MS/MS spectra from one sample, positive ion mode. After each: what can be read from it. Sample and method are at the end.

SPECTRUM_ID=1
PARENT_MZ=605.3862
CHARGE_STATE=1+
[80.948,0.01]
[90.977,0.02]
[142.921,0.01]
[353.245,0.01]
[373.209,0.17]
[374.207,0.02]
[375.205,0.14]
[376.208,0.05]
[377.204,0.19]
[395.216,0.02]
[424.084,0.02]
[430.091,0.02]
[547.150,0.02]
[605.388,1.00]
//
No confident match or formula. Eluted at 36.2 min.

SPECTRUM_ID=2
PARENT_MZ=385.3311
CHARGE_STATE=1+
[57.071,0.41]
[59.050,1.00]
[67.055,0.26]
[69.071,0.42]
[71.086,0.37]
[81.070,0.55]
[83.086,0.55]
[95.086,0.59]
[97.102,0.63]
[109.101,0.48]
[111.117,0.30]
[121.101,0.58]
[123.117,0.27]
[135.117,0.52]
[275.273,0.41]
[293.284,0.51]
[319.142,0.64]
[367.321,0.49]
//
[M+H]+ of MG 20:1, C23H44O4. Confidence 0.94. Eluted at 36.2 min.
Peaks:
m/z 275.273 C20H35+
m/z 135.117 C10H15+
m/z 123.117 C9H15+
m/z 121.101 C9H13+
m/z 111.117 C8H15+
m/z 109.101 C8H13+
m/z 97.102 C7H13+
m/z 95.086 C7H11+
m/z 83.086 C6H11+
m/z 81.070 C6H9+
m/z 71.086 C5H11+
m/z 69.071 C5H9+
m/z 67.055 C5H7+
m/z 59.050 C3H7O+
m/z 57.071 C4H9+

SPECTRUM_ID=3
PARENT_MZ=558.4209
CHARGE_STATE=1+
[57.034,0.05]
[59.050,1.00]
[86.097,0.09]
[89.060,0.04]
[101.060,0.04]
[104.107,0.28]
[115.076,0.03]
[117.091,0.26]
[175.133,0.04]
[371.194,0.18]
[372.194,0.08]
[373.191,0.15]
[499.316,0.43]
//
The ion is C27H60NO10+. Class: Organooxygen compounds. Confidence 0.96. Eluted at 36.2 min.
Peaks:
m/z 117.091 C6H13O2+
m/z 89.060 C4H9O2+
m/z 59.050 C3H7O+
m/z 57.034 C3H5O+

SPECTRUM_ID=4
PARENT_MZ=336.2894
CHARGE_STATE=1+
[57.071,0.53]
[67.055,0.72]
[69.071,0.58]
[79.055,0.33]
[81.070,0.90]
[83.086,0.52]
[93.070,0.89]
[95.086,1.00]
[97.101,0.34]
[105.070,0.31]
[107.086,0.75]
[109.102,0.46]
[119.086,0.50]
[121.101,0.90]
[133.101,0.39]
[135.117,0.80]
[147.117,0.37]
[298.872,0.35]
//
The ion is C21H38NO2+. Confidence 0.93. Eluted at 36.3 min.
Peaks:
m/z 147.117 C11H15+
m/z 135.117 C10H15+
m/z 133.101 C10H13+
m/z 121.101 C9H13+
m/z 119.086 C9H11+
m/z 109.102 C8H13+
m/z 107.086 C8H11+
m/z 105.070 C8H9+
m/z 97.101 C7H13+
m/z 95.086 C7H11+
m/z 93.070 C7H9+
m/z 83.086 C6H11+
m/z 81.070 C6H9+
m/z 79.055 C6H7+
m/z 69.071 C5H9+
m/z 67.055 C5H7+
m/z 57.071 C4H9+

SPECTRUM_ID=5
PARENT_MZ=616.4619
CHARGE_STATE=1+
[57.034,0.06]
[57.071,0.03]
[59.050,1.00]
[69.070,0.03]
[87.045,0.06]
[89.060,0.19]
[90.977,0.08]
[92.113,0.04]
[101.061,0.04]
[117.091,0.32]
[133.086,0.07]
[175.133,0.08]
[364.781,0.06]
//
PPG (10), CC(O)COC(C)COC(C)COC(C)COC(C)COC(C)COC(C)COC(C)COC(C)COC(C)CO or a close isomer (C30H62O11, [M+NH4]+). Class: Organooxygen compounds. Confidence 0.95. Eluted at 36.3 min.
Candidates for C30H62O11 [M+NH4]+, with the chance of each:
PPG (10), CC(O)COC(C)COC(C)COC(C)COC(C)COC(C)COC(C)COC(C)COC(C)COC(C)CO (0.39)
CC(O)COC(C)COC(C)COC(C)COC(C)COCC(C)OCC(C)OCC(C)OCC(C)OCC(C)O (0.06)
none of these (0.55)
Peaks:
m/z 175.133 C9H19O3+
m/z 133.086 C6H13O3+
m/z 117.091 C6H13O2+
m/z 89.060 C4H9O2+
m/z 87.045 C4H7O2+
m/z 59.050 C3H7O+
m/z 57.034 C3H5O+

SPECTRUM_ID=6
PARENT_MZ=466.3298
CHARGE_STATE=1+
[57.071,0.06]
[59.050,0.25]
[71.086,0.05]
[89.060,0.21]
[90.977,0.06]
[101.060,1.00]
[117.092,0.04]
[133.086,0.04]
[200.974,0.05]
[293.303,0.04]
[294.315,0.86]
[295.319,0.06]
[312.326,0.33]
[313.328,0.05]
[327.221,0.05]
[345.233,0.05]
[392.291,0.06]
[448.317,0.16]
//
The ion is C23H49NO6P+. Class: Glycerophospholipids. Confidence 1.00. Eluted at 36.3 min.
Peaks:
m/z 117.092 C6H13O2+
m/z 101.060 C5H9O2+
m/z 71.086 C5H11+
m/z 59.050 C3H7O+
m/z 57.071 C4H9+

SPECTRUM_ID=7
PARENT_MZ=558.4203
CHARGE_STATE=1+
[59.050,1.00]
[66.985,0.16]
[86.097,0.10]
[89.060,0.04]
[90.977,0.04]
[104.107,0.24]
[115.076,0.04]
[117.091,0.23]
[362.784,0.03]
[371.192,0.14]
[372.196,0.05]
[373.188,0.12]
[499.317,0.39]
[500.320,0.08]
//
The ion is C27H60NO10+. Class: Organooxygen compounds. Confidence 0.96. Eluted at 36.3 min.
Peaks:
m/z 117.091 C6H13O2+
m/z 89.060 C4H9O2+
m/z 59.050 C3H7O+

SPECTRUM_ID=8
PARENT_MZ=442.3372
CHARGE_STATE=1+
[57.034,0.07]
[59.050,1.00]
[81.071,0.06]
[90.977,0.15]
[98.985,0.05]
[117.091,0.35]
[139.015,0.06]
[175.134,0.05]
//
PPG (7), CC(O)COC(C)COC(C)COC(C)COC(C)COC(C)COC(C)CO or a close isomer (C21H44O8, [M+NH4]+). Class: Organooxygen compounds. Confidence 0.93. Eluted at 36.4 min.
Candidates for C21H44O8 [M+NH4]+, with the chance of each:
PPG (7), CC(O)COC(C)COC(C)COC(C)COC(C)COC(C)COC(C)CO (0.34)
CC(O)COCC(C)OCC(C)OCC(C)OCC(C)OCC(C)OCC(C)O (0.06)
none of these (0.60)
Peaks:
m/z 175.134 C9H19O3+
m/z 117.091 C6H13O2+
m/z 81.071 C6H9+
m/z 59.050 C3H7O+
m/z 57.034 C3H5O+

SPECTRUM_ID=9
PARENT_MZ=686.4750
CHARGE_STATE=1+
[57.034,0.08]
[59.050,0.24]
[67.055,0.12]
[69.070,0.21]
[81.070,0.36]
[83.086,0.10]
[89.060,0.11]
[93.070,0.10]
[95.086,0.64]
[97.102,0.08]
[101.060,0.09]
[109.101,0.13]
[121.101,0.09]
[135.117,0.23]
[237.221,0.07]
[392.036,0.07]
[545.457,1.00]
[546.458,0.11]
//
Level 3: PE 32:3 | C37H68NO8P | [M+H]+. Eluted at 36.4 min.
Peaks:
m/z 545.457 C35H61O4+
m/z 135.117 C10H15+
m/z 121.101 C9H13+
m/z 109.101 C8H13+
m/z 101.060 C5H9O2+
m/z 97.102 C7H13+
m/z 95.086 C7H11+
m/z 93.070 C7H9+
m/z 83.086 C6H11+
m/z 81.070 C6H9+
m/z 69.070 C5H9+
m/z 67.055 C5H7+
m/z 59.050 C3H7O+
m/z 57.034 C3H5O+

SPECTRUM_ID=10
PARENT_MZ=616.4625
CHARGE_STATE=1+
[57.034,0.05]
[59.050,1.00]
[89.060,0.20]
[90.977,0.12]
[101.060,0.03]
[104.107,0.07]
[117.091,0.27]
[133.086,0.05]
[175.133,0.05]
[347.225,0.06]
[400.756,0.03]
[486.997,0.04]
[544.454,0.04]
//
PPG (10), CC(O)COC(C)COC(C)COC(C)COC(C)COC(C)COC(C)COC(C)COC(C)COC(C)CO or a close isomer (C30H62O11, [M+NH4]+). Class: Organooxygen compounds. Confidence 0.93. Eluted at 36.5 min.
Candidates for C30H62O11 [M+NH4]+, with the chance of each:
PPG (10), CC(O)COC(C)COC(C)COC(C)COC(C)COC(C)COC(C)COC(C)COC(C)COC(C)CO (0.29)
none of these (0.71)
Peaks:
m/z 175.133 C9H19O3+
m/z 133.086 C6H13O3+
m/z 117.091 C6H13O2+
m/z 89.060 C4H9O2+
m/z 59.050 C3H7O+
m/z 57.034 C3H5O+

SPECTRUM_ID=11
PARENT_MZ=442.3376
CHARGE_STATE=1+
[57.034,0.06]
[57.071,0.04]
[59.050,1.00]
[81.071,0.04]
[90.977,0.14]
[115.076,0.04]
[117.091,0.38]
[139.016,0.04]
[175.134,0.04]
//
PPG (7), CC(O)COC(C)COC(C)COC(C)COC(C)COC(C)COC(C)CO or a close isomer (C21H44O8, [M+NH4]+). Class: Organooxygen compounds. Confidence 0.93. Eluted at 36.5 min.
Candidates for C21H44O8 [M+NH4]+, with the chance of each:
PPG (7), CC(O)COC(C)COC(C)COC(C)COC(C)COC(C)COC(C)CO (0.34)
CC(O)COCC(C)OCC(C)OCC(C)OCC(C)OCC(C)OCC(C)O (0.06)
none of these (0.60)
Peaks:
m/z 175.134 C9H19O3+
m/z 117.091 C6H13O2+
m/z 115.076 C6H11O2+
m/z 81.071 C6H9+
m/z 59.050 C3H7O+
m/z 57.071 C4H9+
m/z 57.034 C3H5O+

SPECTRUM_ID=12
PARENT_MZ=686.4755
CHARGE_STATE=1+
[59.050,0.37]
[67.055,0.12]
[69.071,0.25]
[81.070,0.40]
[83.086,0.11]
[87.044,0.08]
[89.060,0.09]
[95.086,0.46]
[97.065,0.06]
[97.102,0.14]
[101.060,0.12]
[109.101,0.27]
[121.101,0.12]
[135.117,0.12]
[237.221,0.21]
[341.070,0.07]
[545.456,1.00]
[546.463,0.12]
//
Lipid: PE 32:3 (C37H68NO8P, [M+H]+). Eluted at 36.6 min.
Peaks:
m/z 135.117 C10H15+
m/z 121.101 C9H13+
m/z 109.101 C8H13+
m/z 101.060 C5H9O2+
m/z 97.102 C7H13+
m/z 97.065 C6H9O+
m/z 95.086 C7H11+
m/z 87.044 C4H7O2+
m/z 83.086 C6H11+
m/z 81.070 C6H9+
m/z 69.071 C5H9+
m/z 67.055 C5H7+
m/z 59.050 C3H7O+

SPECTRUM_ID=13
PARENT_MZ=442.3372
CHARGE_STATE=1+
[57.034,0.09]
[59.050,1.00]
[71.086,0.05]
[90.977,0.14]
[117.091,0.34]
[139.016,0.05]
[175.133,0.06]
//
PPG (7), CC(O)COC(C)COC(C)COC(C)COC(C)COC(C)COC(C)CO or a close isomer (C21H44O8, [M+NH4]+). Class: Organooxygen compounds. Confidence 0.93. Eluted at 36.6 min.
Candidates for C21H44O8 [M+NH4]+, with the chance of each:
PPG (7), CC(O)COC(C)COC(C)COC(C)COC(C)COC(C)COC(C)CO (0.34)
CC(O)COCC(C)OCC(C)OCC(C)OCC(C)OCC(C)OCC(C)O (0.06)
none of these (0.60)
Peaks:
m/z 175.133 C9H19O3+
m/z 117.091 C6H13O2+
m/z 71.086 C5H11+
m/z 59.050 C3H7O+
m/z 57.034 C3H5O+

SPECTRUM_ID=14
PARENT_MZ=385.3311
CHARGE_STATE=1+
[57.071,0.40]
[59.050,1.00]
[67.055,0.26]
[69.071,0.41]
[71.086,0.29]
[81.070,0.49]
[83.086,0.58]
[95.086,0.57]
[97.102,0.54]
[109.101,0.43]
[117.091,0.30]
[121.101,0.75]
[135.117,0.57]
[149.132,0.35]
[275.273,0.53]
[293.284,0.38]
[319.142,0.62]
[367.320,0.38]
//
[M+H]+ of MG 20:1, C23H44O4. Confidence 0.94. Eluted at 36.7 min.
Peaks:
m/z 149.132 C11H17+
m/z 135.117 C10H15+
m/z 121.101 C9H13+
m/z 117.091 C6H13O2+
m/z 109.101 C8H13+
m/z 97.102 C7H13+
m/z 95.086 C7H11+
m/z 83.086 C6H11+
m/z 81.070 C6H9+
m/z 71.086 C5H11+
m/z 69.071 C5H9+
m/z 67.055 C5H7+
m/z 59.050 C3H7O+
m/z 57.071 C4H9+

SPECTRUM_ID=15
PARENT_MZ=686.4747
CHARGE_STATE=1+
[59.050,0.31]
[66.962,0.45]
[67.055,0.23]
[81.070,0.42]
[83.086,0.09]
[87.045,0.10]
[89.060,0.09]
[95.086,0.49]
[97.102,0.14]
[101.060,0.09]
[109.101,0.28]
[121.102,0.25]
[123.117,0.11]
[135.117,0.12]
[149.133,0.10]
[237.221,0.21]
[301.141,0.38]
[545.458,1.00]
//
[M+H]+ of PE 32:3, C37H68NO8P (rule-based lipid annotation). Eluted at 36.7 min.
Peaks:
m/z 545.458 C35H61O4+
m/z 301.141 C11H26O7P+
m/z 149.133 C11H17+
m/z 135.117 C10H15+
m/z 123.117 C9H15+
m/z 121.102 C9H13+
m/z 109.101 C8H13+
m/z 101.060 C5H9O2+
m/z 97.102 C7H13+
m/z 95.086 C7H11+
m/z 87.045 C4H7O2+
m/z 83.086 C6H11+
m/z 81.070 C6H9+
m/z 67.055 C5H7+
m/z 59.050 C3H7O+

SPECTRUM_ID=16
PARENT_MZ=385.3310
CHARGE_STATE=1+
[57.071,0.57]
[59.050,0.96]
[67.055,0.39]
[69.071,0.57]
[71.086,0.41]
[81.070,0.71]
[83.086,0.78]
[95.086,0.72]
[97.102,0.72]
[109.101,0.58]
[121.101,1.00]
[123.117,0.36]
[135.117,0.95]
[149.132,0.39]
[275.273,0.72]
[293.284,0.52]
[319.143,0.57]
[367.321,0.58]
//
[M+H]+ of MG 20:1, C23H44O4. Confidence 0.94. Eluted at 36.8 min.
Peaks:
m/z 367.321 C23H43O3+ (loss of H2O)
m/z 149.132 C11H17+
m/z 135.117 C10H15+
m/z 123.117 C9H15+
m/z 121.101 C9H13+
m/z 109.101 C8H13+
m/z 97.102 C7H13+
m/z 95.086 C7H11+
m/z 83.086 C6H11+
m/z 81.070 C6H9+
m/z 71.086 C5H11+
m/z 69.071 C5H9+
m/z 67.055 C5H7+
m/z 59.050 C3H7O+
m/z 57.071 C4H9+

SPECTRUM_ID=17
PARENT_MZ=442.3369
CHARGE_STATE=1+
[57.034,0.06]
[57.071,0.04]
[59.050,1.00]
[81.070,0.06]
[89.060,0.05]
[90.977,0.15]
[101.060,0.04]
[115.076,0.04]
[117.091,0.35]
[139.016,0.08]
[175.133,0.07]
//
PPG (7), CC(O)COC(C)COC(C)COC(C)COC(C)COC(C)COC(C)CO or a close isomer (C21H44O8, [M+NH4]+). Class: Organooxygen compounds. Confidence 0.93. Eluted at 36.9 min.
Candidates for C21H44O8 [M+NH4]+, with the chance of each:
PPG (7), CC(O)COC(C)COC(C)COC(C)COC(C)COC(C)COC(C)CO (0.34)
CC(O)COCC(C)OCC(C)OCC(C)OCC(C)OCC(C)OCC(C)O (0.06)
none of these (0.60)
Peaks:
m/z 175.133 C9H19O3+
m/z 117.091 C6H13O2+
m/z 115.076 C6H11O2+
m/z 89.060 C4H9O2+
m/z 81.070 C6H9+
m/z 59.050 C3H7O+
m/z 57.071 C4H9+
m/z 57.034 C3H5O+

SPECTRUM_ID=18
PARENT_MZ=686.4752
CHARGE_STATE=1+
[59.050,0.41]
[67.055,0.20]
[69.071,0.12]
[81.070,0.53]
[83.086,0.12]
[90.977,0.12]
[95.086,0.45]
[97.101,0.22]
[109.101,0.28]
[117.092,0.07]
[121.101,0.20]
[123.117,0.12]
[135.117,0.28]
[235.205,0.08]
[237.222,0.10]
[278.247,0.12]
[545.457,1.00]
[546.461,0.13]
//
Lipid: PE 32:3 (C37H68NO8P, [M+H]+). Eluted at 36.9 min.
Peaks:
m/z 545.457 C35H61O4+
m/z 237.222 C16H29O+
m/z 235.205 C16H27O+
m/z 135.117 C10H15+
m/z 123.117 C9H15+
m/z 121.101 C9H13+
m/z 117.092 C6H13O2+
m/z 109.101 C8H13+
m/z 97.101 C7H13+
m/z 95.086 C7H11+
m/z 83.086 C6H11+
m/z 81.070 C6H9+
m/z 69.071 C5H9+
m/z 67.055 C5H7+
m/z 59.050 C3H7O+

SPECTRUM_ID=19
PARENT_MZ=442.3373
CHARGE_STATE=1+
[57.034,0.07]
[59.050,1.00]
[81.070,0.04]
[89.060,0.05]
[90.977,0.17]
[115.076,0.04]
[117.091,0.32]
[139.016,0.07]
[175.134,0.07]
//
PPG (7), CC(O)COC(C)COC(C)COC(C)COC(C)COC(C)COC(C)CO or a close isomer (C21H44O8, [M+NH4]+). Class: Organooxygen compounds. Confidence 0.93. Eluted at 37.0 min.
Candidates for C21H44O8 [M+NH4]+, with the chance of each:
PPG (7), CC(O)COC(C)COC(C)COC(C)COC(C)COC(C)COC(C)CO (0.34)
CC(O)COCC(C)OCC(C)OCC(C)OCC(C)OCC(C)OCC(C)O (0.06)
none of these (0.60)
Peaks:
m/z 175.134 C9H19O3+
m/z 117.091 C6H13O2+
m/z 89.060 C4H9O2+
m/z 81.070 C6H9+
m/z 59.050 C3H7O+
m/z 57.034 C3H5O+

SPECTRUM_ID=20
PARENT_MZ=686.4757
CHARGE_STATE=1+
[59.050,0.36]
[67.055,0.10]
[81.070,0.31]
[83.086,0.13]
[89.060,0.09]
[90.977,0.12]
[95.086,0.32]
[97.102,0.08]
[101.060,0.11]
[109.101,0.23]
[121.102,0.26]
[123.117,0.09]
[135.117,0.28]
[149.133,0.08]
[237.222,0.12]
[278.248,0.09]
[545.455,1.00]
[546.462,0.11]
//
Level 3: PE 32:3 | C37H68NO8P | [M+H]+. Eluted at 37.0 min.
Peaks:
m/z 237.222 C16H29O+
m/z 149.133 C11H17+
m/z 135.117 C10H15+
m/z 123.117 C9H15+
m/z 121.102 C9H13+
m/z 109.101 C8H13+
m/z 101.060 C5H9O2+
m/z 97.102 C7H13+
m/z 95.086 C7H11+
m/z 83.086 C6H11+
m/z 81.070 C6H9+
m/z 67.055 C5H7+
m/z 59.050 C3H7O+

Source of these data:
Species: Vulcanidas insolatus
Acquired on: Q Exactive
Preparation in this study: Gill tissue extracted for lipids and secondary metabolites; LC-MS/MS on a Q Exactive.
Run details: material: gill tissue
Study: Bathymodiolus comp
